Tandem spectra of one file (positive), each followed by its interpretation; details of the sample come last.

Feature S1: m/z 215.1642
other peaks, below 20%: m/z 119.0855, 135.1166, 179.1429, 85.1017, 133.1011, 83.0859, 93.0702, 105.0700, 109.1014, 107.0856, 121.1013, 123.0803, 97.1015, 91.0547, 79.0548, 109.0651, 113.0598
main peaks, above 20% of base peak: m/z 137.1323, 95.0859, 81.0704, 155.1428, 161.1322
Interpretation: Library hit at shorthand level: FA 12:1;O | C12H22O3 | [M+H]+. It comes off at 299 s.
Annotated peaks: 79.0548 C6H7+ | 81.0704 C6H9+ | 83.0859 C6H11+ | 91.0547 C7H7+ | 93.0702 C7H9+ | 95.0859 C7H11+ | 97.1015 C7H13+ | 105.0700 C8H9+ | 107.0856 C8H11+ | 109.0651 C7H9O+ | 109.1014 C8H13+ | 113.0598 C6H9O2+ | 119.0855 C9H11+ (C3H12O3 lost) | 121.1013 C9H13+ (C3H10O3 lost) | 133.1011 C10H13+ (C2H10O3 lost) | 135.1166 C10H15+ (C2H8O3 lost) | 137.1323 C10H17+ (C2H6O3 lost) | 155.1428 C10H19O+ (C2H4O2 lost) | 161.1322 C12H17+ (3 H2O lost) | 179.1429 C12H19O+ (2 H2O lost)

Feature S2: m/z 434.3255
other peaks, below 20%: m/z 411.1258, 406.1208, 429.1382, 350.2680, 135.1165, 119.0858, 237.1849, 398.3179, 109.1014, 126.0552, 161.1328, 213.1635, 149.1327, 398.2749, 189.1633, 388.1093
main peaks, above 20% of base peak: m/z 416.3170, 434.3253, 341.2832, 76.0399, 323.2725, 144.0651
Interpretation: Level 3: C26H43NO4 | [M+H]+ | Glycolithocholic acid or isomer | O=C(O)CNC(=O)CCC(C)C1CCC2C3CCC4CC(O)CCC4(C)C3CCC12C. It comes off at 361 s.
Annotated peaks: 76.0399 C2H6NO2+ | 149.1327 C11H17+ | 323.2725 C24H35+ | 341.2832 C24H37O+ (C2H7NO3 lost) | 416.3170 C26H42NO3+ (H2O lost) | 434.3253 C26H44NO4+ precursor

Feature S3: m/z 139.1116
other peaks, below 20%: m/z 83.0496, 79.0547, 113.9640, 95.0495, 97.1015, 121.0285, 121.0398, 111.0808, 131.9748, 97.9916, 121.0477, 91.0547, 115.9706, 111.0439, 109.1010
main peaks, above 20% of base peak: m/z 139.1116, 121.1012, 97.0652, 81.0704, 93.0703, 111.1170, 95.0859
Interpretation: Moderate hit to Isophorone, CC1=CC(=O)CC(C)(C)C1; C9H14O as [M+H]+. The formula is firmer than the structure. It comes off at 246 s.
Annotated peaks: 79.0547 C6H7+ (C3H8O lost) | 81.0704 C6H9+ (C3H6O lost) | 83.0496 C5H7O+ (C4H8 lost) | 93.0703 C7H9+ (C2H6O lost) | 95.0859 C7H11+ (C2H4O lost) | 97.0652 C6H9O+ (C3H6 lost) | 97.1015 C7H13+ (C2H2O lost) | 109.1010 C8H13+ (CH2O lost) | 111.0808 C7H11O+ (C2H4 lost) | 111.1170 C8H15+ (CO lost) | 121.1012 C9H13+ (H2O lost) | 139.1116 C9H15O+ precursor

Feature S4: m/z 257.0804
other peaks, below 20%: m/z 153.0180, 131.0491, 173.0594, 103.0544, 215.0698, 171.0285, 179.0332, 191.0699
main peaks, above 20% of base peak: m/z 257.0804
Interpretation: Putatively Pinocembrin (C15H12O4, [M+H]+): O=C1CC(c2ccccc2)Oc2cc(O)cc(O)c21. It comes off at 323 s.
Annotated peaks: 103.0544 C8H7+ | 131.0491 C9H7O+ | 153.0180 C7H5O4+ | 173.0594 C11H9O2+ (C4H4O2 lost) | 179.0332 C9H7O4+ from *C1CC(=O)c2c(O)cc(O)cc2O1 | 191.0699 C11H11O3+ (C4H2O lost) | 215.0698 C13H11O3+ (C2H2O lost) | 257.0804 C15H13O4+ precursor

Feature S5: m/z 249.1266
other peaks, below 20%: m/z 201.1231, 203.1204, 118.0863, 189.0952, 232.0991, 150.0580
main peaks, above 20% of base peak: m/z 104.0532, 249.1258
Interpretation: Level 3: C10H20N2O3S | [M+H]+ | met-val or isomer | CSCCC(N)C(=O)NC(C(=O)O)C(C)C. It comes off at 75 s.
Annotated peaks: 104.0532 C4H10NS+ | 118.0863 C5H12NO2+ | 201.1231 C9H17N2O3+ (CH4S lost) | 203.1204 C9H19N2OS+ (CH2O2 lost) | 249.1258 C10H21N2O3S+ precursor

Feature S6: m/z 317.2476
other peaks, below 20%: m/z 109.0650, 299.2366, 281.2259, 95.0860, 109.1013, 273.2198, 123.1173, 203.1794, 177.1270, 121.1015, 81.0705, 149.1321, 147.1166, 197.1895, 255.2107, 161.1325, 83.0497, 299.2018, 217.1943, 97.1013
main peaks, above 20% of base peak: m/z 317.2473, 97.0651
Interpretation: Level 3: C21H32O2 | [M+H]+ | 4-pregnen-20alpha-ol-3-one or isomer | CC(O)C1CCC2C3CC=C4CC(=O)CCC4(C)C3CCC12C. It comes off at 359 s.
Annotated peaks: 95.0860 C7H11+ | 97.0651 C6H9O+ | 109.0650 C7H9O+ | 109.1013 C8H13+ | 121.1015 C9H13+ | 123.1173 C9H15+ | 147.1166 C11H15+ | 149.1321 C11H17+ | 161.1325 C12H17+ | 177.1270 C12H17O+ | 203.1794 C15H23+ | 281.2259 C21H29+ (2 H2O lost) | 299.2366 C21H31O+ (H2O lost) | 317.2473 C21H33O2+ precursor

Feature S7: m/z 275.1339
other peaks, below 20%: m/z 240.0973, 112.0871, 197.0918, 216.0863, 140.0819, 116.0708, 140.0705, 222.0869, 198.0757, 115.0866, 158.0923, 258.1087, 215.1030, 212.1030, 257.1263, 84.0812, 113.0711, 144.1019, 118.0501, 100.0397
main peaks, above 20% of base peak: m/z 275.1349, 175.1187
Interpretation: C10H18N4O5, [M+H]+: 5-carbamimidamido-2-(3-carboxypropanoylamino)pentanoic acid or an isomer (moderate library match). C(CNC(=N)N)CC(NC(=O)CCC(=O)O)C(=O)O. It comes off at 39 s.
Annotated peaks: 112.0871 C5H10N3+ | 116.0708 C5H10NO2+ | 140.0819 C6H10N3O+ | 158.0923 C6H12N3O2+ | 175.1187 C6H15N4O2+ | 197.0918 C9H13N2O3+ (CH6N2O2 lost) | 198.0757 C9H12NO4+ (CH7N3O lost) | 212.1030 C9H14N3O3+ (CH5NO2 lost) | 215.1030 C9H15N2O4+ (CH4N2O lost) | 216.0863 C9H14NO5+ (CH5N3 lost) | 222.0869 C10H12N3O3+ (2 H2O + NH3 lost) | 240.0973 C10H14N3O4+ (H2O + NH3 lost) | 258.1087 C10H16N3O5+ (NH3 lost) | 275.1349 C10H19N4O5+ precursor

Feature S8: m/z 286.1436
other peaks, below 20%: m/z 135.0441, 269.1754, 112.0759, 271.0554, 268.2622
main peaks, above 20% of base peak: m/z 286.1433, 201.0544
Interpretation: Neutral formula C17H19NO3 ([M+H]+); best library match Piperine, SMILES O=C(C=CC=Cc1ccc2c(c1)OCO2)N1CCCCC1. Isomers are not excluded. It comes off at 342 s.
Annotated peaks: 112.0759 C6H10NO+ from *C(=O)N1CCCCC1 | 135.0441 C8H7O2+ | 201.0544 C12H9O3+ from *C(=O)C=CC=Cc1ccc2c(c1)OCO2 | 286.1433 C17H20NO3+ precursor

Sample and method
Organism: Homo sapiens
Instrument: Q Exactive
Study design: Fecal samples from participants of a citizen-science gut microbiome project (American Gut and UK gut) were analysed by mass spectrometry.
Sample metadata: material: feces; method: Q Exactive
Data set: AMG SeedGrant
Tags: fecal, American gut, uk gut
